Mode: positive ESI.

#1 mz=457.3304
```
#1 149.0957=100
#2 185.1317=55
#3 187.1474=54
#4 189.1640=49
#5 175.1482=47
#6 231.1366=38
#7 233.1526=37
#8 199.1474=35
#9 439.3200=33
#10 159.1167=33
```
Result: The ion is C29H45O4+. Confidence 1.00. It comes off at 6.4 min.
Annotated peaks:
- m/z 149.0957 C10H13O+
- m/z 159.1167 C12H15+
- m/z 175.1482 C13H19+
- m/z 185.1317 C14H17+
- m/z 187.1474 C14H19+
- m/z 189.1640 C14H21+
- m/z 199.1474 C15H19+
- m/z 231.1366 C15H19O2+
- m/z 233.1526 C15H21O2+
- m/z 439.3200 C29H43O3+

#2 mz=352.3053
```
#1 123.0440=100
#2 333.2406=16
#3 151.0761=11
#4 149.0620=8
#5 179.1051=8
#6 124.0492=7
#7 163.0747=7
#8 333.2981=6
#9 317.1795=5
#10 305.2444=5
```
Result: Unknown. It comes off at 6.5 min.

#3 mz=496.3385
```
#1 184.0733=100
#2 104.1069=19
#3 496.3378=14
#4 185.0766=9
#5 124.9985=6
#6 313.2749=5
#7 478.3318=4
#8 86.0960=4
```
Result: lysophosphatidylcholine; LPC 16:0; C24H50NO7P; [M+H]+. It comes off at 6.5 min.
Annotated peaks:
- m/z 104.1069 C5H14NO+
- m/z 184.0733 C5H15NO4P+
- m/z 496.3378 C24H51NO7P+ (precursor)

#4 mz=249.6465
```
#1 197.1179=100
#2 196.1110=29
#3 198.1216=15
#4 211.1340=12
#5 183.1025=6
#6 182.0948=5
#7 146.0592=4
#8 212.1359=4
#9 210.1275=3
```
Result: Not annotated. It comes off at 7.1 min.

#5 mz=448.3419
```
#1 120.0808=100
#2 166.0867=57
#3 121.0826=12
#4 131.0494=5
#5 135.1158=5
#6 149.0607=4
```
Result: The ion is C27H46NO4+. Confidence 1.00. It comes off at 7.2 min.
Annotated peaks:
- m/z 120.0808 C8H10N+
- m/z 131.0494 C9H7O+
- m/z 135.1158 C10H15+
- m/z 166.0867 C9H12NO2+

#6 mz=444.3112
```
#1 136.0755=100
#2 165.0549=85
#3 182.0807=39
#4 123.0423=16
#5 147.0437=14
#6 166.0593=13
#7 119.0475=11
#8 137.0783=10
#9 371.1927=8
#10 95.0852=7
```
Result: Level 3: C27H41NO4 | [M+H]+ | FA 18:2 amide of tyrosine or isomer. Double-bond position and branching are not determined. It comes off at 7.2 min.
Annotated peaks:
- m/z 95.0852 C7H11+
- m/z 136.0755 C8H10NO+
- m/z 147.0437 C9H7O2+
- m/z 165.0549 C9H9O3+
- m/z 182.0807 C9H12NO3+

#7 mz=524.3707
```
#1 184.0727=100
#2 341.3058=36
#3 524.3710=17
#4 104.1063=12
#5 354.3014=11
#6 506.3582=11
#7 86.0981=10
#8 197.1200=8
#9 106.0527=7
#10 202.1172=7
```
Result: Lipid: LPC 18:0 (C26H54NO7P, [M+H]+). The spectrum gives chain length, not branching or attachment site. It comes off at 7.2 min.
Annotated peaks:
- m/z 104.1063 C5H14NO+
- m/z 184.0727 C5H15NO4P+
- m/z 341.3058 C24H39N+•
- m/z 506.3582 C26H53NO6P+
- m/z 524.3710 C26H55NO7P+ (precursor)

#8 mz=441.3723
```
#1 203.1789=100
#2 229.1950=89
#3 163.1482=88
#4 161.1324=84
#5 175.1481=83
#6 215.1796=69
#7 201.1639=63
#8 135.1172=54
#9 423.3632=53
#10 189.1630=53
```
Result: [M+H]+ of Soyaspongenol C (C30H48O2); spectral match. CC1(C)C=CC2(C)CCC3(C)C(=CCC4C5(C)CCC(O)C(C)(CO)C5CCC43C)C2C1 Regioisomers cannot be ruled out by MS2. It comes off at 7.3 min.
Annotated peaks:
- m/z 135.1172 C10H15+
- m/z 161.1324 C12H17+
- m/z 163.1482 C12H19+
- m/z 175.1481 C13H19+
- m/z 189.1630 C14H21+
- m/z 201.1639 C15H21+
- m/z 203.1789 C15H23+
- m/z 215.1796 C16H23+
- m/z 229.1950 C17H25+

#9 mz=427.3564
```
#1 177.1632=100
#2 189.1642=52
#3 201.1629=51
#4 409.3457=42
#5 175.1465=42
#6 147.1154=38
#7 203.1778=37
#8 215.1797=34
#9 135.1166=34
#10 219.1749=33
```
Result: The ion is C29H47O2+. Confidence 1.00. It comes off at 7.4 min.
Annotated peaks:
- m/z 135.1166 C10H15+
- m/z 177.1632 C13H21+
- m/z 189.1642 C14H21+
- m/z 201.1629 C15H21+
- m/z 215.1797 C16H23+
- m/z 409.3457 C29H45O+

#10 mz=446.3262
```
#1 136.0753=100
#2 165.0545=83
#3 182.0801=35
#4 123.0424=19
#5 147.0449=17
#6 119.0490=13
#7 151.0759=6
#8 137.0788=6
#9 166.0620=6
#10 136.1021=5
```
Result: The ion is C27H44NO4+. Likely class: Carboxylic acids and derivatives. Confidence 1.00. It comes off at 7.6 min.
Annotated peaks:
- m/z 119.0490 C8H7O+
- m/z 136.0753 C8H10NO+
- m/z 151.0759 C9H11O2+
- m/z 165.0545 C9H9O3+
- m/z 182.0801 C9H12NO3+

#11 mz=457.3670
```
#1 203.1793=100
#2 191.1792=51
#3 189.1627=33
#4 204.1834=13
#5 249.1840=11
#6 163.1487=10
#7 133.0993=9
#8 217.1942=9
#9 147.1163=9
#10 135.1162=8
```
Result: The ion is C30H49O3+. Likely class: Prenol lipids. Confidence 1.00. It comes off at 7.6 min.
Annotated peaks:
- m/z 135.1162 C10H15+
- m/z 147.1163 C11H15+
- m/z 163.1487 C12H19+
- m/z 189.1627 C14H21+
- m/z 191.1792 C14H23+
- m/z 203.1793 C15H23+
- m/z 217.1942 C16H25+
- m/z 249.1840 C16H25O2+

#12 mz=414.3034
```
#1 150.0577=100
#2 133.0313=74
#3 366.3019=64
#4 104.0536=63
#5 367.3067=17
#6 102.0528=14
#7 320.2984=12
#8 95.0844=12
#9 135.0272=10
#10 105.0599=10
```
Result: [M+H]+ of FA 18:1 amide of methionine, C23H43NO3S; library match, given at the level the spectrum supports. Double-bond position and branching are not determined. It comes off at 8.0 min.
Annotated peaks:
- m/z 95.0844 C7H11+
- m/z 104.0536 C4H10NS+
- m/z 133.0313 C5H9O2S+
- m/z 150.0577 C5H12NO2S+

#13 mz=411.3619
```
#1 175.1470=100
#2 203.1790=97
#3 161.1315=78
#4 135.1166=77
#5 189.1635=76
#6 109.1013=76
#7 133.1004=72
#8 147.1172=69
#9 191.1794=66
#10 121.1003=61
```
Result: Ion C29H47O+, likely [M+H]+ of C29H46O; structure open. Confidence 0.83. It comes off at 8.1 min.
Annotated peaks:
- m/z 109.1013 C8H13+
- m/z 121.1003 C9H13+
- m/z 133.1004 C10H13+
- m/z 135.1166 C10H15+
- m/z 147.1172 C11H15+
- m/z 161.1315 C12H17+
- m/z 175.1470 C13H19+
- m/z 189.1635 C14H21+
- m/z 191.1794 C14H23+
- m/z 203.1790 C15H23+
Ranked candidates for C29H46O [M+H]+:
- CC1(C)CCC2CCC3(C)C(=CCC4C5(C)CCC(=O)C(C)(C)C5CCC43C)C2C1: 29%
- CC1CCC2(C)CCC3(C)C(=CCC4C5(C)CCC(=O)C(C)C5CCC43C)C2C1C: 3%
- something else: 68%

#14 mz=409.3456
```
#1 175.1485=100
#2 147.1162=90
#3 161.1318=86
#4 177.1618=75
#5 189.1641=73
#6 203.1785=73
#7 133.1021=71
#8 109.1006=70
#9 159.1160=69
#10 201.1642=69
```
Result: The ion is C29H45O+. Confidence 0.97. It comes off at 8.2 min.
Annotated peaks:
- m/z 109.1006 C8H13+
- m/z 147.1162 C11H15+
- m/z 159.1160 C12H15+
- m/z 161.1318 C12H17+
- m/z 175.1485 C13H19+
- m/z 189.1641 C14H21+
- m/z 201.1642 C15H21+
- m/z 203.1785 C15H23+

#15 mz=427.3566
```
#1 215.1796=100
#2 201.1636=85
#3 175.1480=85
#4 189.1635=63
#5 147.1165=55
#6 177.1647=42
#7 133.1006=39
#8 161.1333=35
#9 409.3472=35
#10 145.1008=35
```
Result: The ion is C29H47O2+. Confidence 1.00. It comes off at 8.4 min.
Annotated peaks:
- m/z 133.1006 C10H13+
- m/z 145.1008 C11H13+
- m/z 147.1165 C11H15+
- m/z 175.1480 C13H19+
- m/z 189.1635 C14H21+
- m/z 201.1636 C15H21+
- m/z 215.1796 C16H23+
- m/z 409.3472 C29H45O+

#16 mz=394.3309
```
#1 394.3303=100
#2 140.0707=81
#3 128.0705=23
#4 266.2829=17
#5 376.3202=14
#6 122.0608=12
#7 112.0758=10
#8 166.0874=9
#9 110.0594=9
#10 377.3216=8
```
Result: The ion is C24H44NO3+. Confidence 0.96. It comes off at 8.5 min.
Annotated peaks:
- m/z 110.0594 C6H8NO+
- m/z 112.0758 C6H10NO+
- m/z 128.0705 C6H10NO2+
- m/z 140.0707 C7H10NO2+
- m/z 266.2829 C18H36N+
- m/z 376.3202 C24H42NO2+
- m/z 394.3303 C24H44NO3+ (precursor)

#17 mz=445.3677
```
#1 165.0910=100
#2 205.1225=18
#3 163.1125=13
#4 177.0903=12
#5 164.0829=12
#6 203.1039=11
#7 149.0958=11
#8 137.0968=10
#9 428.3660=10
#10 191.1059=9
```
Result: The ion is C29H49O3+. Confidence 1.00. It comes off at 8.8 min.
Annotated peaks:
- m/z 149.0958 C10H13O+
- m/z 164.0829 C10H12O2+•
- m/z 165.0910 C10H13O2+
- m/z 177.0903 C11H13O2+
- m/z 191.1059 C12H15O2+
- m/z 205.1225 C13H17O2+

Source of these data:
Organism: Mus musculus
Acquired on: impact
Study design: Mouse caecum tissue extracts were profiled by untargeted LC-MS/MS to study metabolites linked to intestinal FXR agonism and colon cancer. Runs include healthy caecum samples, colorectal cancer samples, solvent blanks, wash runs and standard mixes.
Sample: material: caecum tissue; extract: methanol-water (1:1); method: C18 RP-UHPLC, Bruker Maxis Impact, positive ESI; health: healthy
Dataset: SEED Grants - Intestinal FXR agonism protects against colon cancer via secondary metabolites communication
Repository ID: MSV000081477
